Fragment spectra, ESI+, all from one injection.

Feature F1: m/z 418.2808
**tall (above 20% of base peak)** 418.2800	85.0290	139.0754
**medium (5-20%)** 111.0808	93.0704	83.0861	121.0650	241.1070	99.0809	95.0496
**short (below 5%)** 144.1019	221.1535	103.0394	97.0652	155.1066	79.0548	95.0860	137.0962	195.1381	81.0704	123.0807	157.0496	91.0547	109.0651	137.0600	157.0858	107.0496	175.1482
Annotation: The ion is C21H40NO7+. Class: Fatty Acyls. Confidence 0.93. tR 4.1 min.
Annotated peaks: 79.0548: C6H7+; 83.0861: C6H11+; 85.0290: C4H5O2+; 93.0704: C7H9+; 95.0496: C6H7O+; 97.0652: C6H9O+; 99.0809: C6H11O+; 103.0394: C4H7O3+; 111.0808: C7H11O+; 121.0650: C8H9O+; 139.0754: C8H11O2+; 144.1019: C7H14NO2+; 155.1066: C9H15O2+; 221.1535: C14H21O2+; 418.2800: precursor

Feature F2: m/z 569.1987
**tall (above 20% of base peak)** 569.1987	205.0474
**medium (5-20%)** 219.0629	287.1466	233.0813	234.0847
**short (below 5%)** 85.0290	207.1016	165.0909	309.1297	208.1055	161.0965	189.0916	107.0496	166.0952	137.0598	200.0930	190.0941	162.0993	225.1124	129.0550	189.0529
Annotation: Unassigned. tR 4.1 min.

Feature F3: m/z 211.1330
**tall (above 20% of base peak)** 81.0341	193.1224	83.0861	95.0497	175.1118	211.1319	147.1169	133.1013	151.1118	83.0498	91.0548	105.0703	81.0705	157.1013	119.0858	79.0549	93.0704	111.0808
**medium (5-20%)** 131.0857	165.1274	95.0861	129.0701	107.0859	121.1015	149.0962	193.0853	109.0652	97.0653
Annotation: The ion is C12H19O3+. Confidence 1.00. tR 4.0 min.
Annotated peaks: 79.0549: C6H7+; 81.0341: C5H5O+; 81.0705: C6H9+; 83.0498: C5H7O+; 83.0861: C6H11+; 91.0548: C7H7+; 93.0704: C7H9+; 95.0497: C6H7O+; 95.0861: C7H11+; 97.0653: C6H9O+; 105.0703: C8H9+; 107.0859: C8H11+; 109.0652: C7H9O+; 111.0808: C7H11O+; 119.0858: C9H11+ (loss of C3H8O3); 121.1015: C9H13+ (loss of C3H6O3); 129.0701: C10H9+ (loss of C2H10O3); 131.0857: C10H11+ (loss of C2H8O3); 133.1013: C10H13+ (loss of C2H6O3); 147.1169: C11H15+ (loss of CH2O2 + H2O); 149.0962: C10H13O+ (loss of C2H6O2); 151.1118: C10H15O+ (loss of C2H4O2); 157.1013: C12H13+ (loss of 3 H2O); 165.1274: C11H17O+ (loss of CH2O2); 175.1118: C12H15O+ (loss of 2 H2O); 193.1224: C12H17O2+ (loss of H2O); 211.1319: precursor

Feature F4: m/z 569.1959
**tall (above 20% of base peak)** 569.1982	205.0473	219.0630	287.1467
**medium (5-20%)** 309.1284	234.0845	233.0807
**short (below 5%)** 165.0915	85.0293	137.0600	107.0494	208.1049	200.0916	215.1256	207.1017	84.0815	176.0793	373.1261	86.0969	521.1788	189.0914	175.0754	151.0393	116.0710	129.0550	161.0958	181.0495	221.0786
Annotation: No confident match or formula. tR 4.1 min.

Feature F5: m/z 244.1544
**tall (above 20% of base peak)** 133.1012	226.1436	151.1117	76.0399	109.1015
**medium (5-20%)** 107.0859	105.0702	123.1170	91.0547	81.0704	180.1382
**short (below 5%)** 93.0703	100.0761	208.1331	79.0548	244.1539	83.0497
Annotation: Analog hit: 3-hydroxynonanoyl glycine | CCCCCCC(O)CC(=O)NCC(=O)O | [M+H]+ | delta +12.0000 | +C. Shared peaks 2, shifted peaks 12. Ion C12H22NO4+, neutral C12H21NO4. Treat the relationship as a lead only. tR 4.1 min.
Annotated peaks: 76.0399: C2H6NO2+; 79.0548: C6H7+; 81.0704: C6H9+; 83.0497: C5H7O+; 91.0547: C7H7+; 93.0703: C7H9+; 105.0702: C8H9+; 107.0859: C8H11+; 109.1015: C8H13+; 123.1170: C9H15+; 133.1012: C10H13+; 151.1117: C10H15O+ (loss of C2H7NO3); 180.1382: C11H18NO+ (loss of CH2O2 + H2O); 208.1331: C12H18NO2+ (loss of 2 H2O); 226.1436: C12H20NO3+ (loss of H2O); 244.1539: precursor

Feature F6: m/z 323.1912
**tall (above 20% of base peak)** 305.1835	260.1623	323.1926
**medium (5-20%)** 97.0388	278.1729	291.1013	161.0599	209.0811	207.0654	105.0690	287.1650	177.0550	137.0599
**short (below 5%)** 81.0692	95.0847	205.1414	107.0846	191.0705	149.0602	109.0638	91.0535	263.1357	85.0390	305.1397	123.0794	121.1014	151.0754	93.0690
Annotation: Unknown. tR 4.1 min.

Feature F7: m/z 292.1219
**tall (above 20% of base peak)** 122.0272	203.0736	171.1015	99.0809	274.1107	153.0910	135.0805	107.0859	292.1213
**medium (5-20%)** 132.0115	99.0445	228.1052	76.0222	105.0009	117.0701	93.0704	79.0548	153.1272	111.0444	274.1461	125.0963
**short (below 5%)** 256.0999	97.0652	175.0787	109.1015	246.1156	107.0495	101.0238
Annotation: Ion C12H22NO5S+, likely [M+H]+ of C12H21NO5S; structure open. Class: Carboxylic acids and derivatives. Confidence 0.98. tR 4.0 min.
Annotated peaks: 76.0222: C2H6NS+; 79.0548: C6H7+; 93.0704: C7H9+; 97.0652: C6H9O+; 99.0445: C5H7O2+; 99.0809: C6H11O+; 105.0009: C3H5O2S+; 107.0859: C8H11+; 111.0444: C6H7O2+; 117.0701: C9H9+; 122.0272: C3H8NO2S+; 125.0963: C8H13O+; 132.0115: C4H6NO2S+; 135.0805: C9H11O+; 153.0910: C9H13O2+; 153.1272: C10H17O+; 171.1015: C9H15O3+; 175.0787: C8H15O2S+; 203.0736: C9H15O3S+ (loss of C3H7NO2); 228.1052: C11H18NO2S+ (loss of CH2O2 + H2O); 256.0999: C12H18NO3S+ (loss of 2 H2O); 274.1107: C12H20NO4S+ (loss of H2O); 292.1213: precursor

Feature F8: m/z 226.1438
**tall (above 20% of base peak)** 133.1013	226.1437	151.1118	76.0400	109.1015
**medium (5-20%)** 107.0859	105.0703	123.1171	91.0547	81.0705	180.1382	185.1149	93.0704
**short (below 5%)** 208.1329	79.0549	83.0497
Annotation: Level 3: related to the [M+H-H2O]+ ion of 3-hydroxynonanoyl glycine, CCCCCCC(O)CC(=O)NCC(=O)O, with +C (+12.0000 Da). (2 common, 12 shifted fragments) That gives C12H20NO3+. The formula is firmer than the structure. Possibly an in-source product of F5. tR 4.0 min.
Annotated peaks: 76.0400: C2H6NO2+; 79.0549: C6H7+; 81.0705: C6H9+; 83.0497: C5H7O+; 91.0547: C7H7+; 93.0704: C7H9+; 105.0703: C8H9+; 107.0859: C8H11+; 109.1015: C8H13+; 123.1171: C9H15+; 133.1013: C10H13+ (loss of C2H7NO3); 151.1118: C10H15O+ (loss of C2H5NO2); 180.1382: C11H18NO+ (loss of CH2O2); 208.1329: C12H18NO2+ (loss of H2O); 226.1437: precursor

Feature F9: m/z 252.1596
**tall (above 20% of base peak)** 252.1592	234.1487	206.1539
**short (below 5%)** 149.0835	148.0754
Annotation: The ion is C14H22NO3+. Confidence 1.00. tR 4.2 min.
Annotated peaks: 206.1539: C13H20NO+ (loss of CH2O2); 234.1487: C14H20NO2+ (loss of H2O); 252.1592: precursor

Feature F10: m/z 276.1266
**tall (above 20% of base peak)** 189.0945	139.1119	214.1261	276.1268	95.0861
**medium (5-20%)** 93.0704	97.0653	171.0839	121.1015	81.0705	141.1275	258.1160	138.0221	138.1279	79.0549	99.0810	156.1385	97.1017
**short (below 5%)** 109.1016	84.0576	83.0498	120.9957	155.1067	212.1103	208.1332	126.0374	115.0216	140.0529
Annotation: The ion is C12H22NO4S+. Class: Carboxylic acids and derivatives. Confidence 0.97. tR 4.1 min.
Annotated peaks: 79.0549: C6H7+; 81.0705: C6H9+; 83.0498: C5H7O+; 93.0704: C7H9+; 95.0861: C7H11+; 97.0653: C6H9O+; 97.1017: C7H13+; 99.0810: C6H11O+; 109.1016: C8H13+; 121.1015: C9H13+; 138.0221: C3H8NO3S+; 138.1279: C9H16N+; 139.1119: C9H15O+; 141.1275: C9H17O+; 156.1385: C9H18NO+; 171.0839: C9H15OS+; 189.0945: C9H17O2S+ (loss of C3H5NO2); 214.1261: C11H20NOS+ (loss of CH2O3); 258.1160: C12H20NO3S+ (loss of H2O); 276.1268: precursor

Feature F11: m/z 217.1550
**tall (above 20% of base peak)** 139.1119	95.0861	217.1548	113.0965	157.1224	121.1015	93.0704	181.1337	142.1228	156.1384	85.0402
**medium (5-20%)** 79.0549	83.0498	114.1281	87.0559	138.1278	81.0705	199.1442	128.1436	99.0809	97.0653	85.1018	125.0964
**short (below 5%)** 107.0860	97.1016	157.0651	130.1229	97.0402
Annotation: Tentative composition C10H21N2O3+. Confidence 0.77. tR 4.2 min.
Annotated peaks: 79.0549: C6H7+; 81.0705: C6H9+; 83.0498: C5H7O+; 85.0402: C3H5N2O+; 85.1018: C6H13+; 87.0559: C3H7N2O+; 93.0704: C7H9+; 95.0861: C7H11+; 97.0653: C6H9O+; 97.1016: C7H13+; 99.0809: C6H11O+; 107.0860: C8H11+; 113.0965: C7H13O+; 114.1281: C7H16N+; 121.1015: C9H13+ (loss of CH8N2O3); 125.0964: C8H13O+ (loss of C2H8N2O2); 128.1436: C8H18N+ (loss of C2H3NO3); 138.1278: C9H16N+ (loss of CH5NO3); 139.1119: C9H15O+ (loss of CH6N2O2); 142.1228: C8H16NO+ (loss of C2H5NO2); 156.1384: C9H18NO+ (loss of CH3NO2); 157.1224: C9H17O2+ (loss of CH4N2O); 181.1337: C10H17N2O+ (loss of 2 H2O); 199.1442: C10H19N2O2+ (loss of H2O); 217.1548: precursor

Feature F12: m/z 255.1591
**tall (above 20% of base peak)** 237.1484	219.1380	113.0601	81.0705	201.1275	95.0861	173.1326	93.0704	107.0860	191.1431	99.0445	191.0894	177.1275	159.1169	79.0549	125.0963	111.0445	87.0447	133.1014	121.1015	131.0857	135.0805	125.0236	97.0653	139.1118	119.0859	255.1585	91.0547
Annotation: The ion is C14H23O4+. Confidence 0.99. tR 4.2 min.
Annotated peaks: 79.0549: C6H7+; 81.0705: C6H9+; 87.0447: C4H7O2+; 91.0547: C7H7+; 93.0704: C7H9+; 95.0861: C7H11+; 97.0653: C6H9O+; 99.0445: C5H7O2+; 107.0860: C8H11+; 111.0445: C6H7O2+; 113.0601: C6H9O2+; 119.0859: C9H11+; 121.1015: C9H13+; 125.0236: C6H5O3+; 125.0963: C8H13O+; 131.0857: C10H11+; 133.1014: C10H13+; 135.0805: C9H11O+; 139.1118: C9H15O+; 159.1169: C12H15+ (loss of C2H8O4); 173.1326: C13H17+ (loss of CH6O4); 177.1275: C12H17O+ (loss of C2H6O3); 191.1431: C13H19O+ (loss of CH2O2 + H2O); 201.1275: C14H17O+ (loss of 3 H2O); 219.1380: C14H19O2+ (loss of 2 H2O); 237.1484: C14H21O3+ (loss of H2O); 255.1585: precursor

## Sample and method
Sample origin: Mus musculus
MS platform: Q Exactive
Study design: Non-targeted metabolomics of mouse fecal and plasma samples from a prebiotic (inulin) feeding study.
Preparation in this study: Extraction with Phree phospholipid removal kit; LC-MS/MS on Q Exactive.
This injection: treatment: inulin prebiotic; extract: Phree phospholipid removal kit
Study: Plasma and Fecal Samples
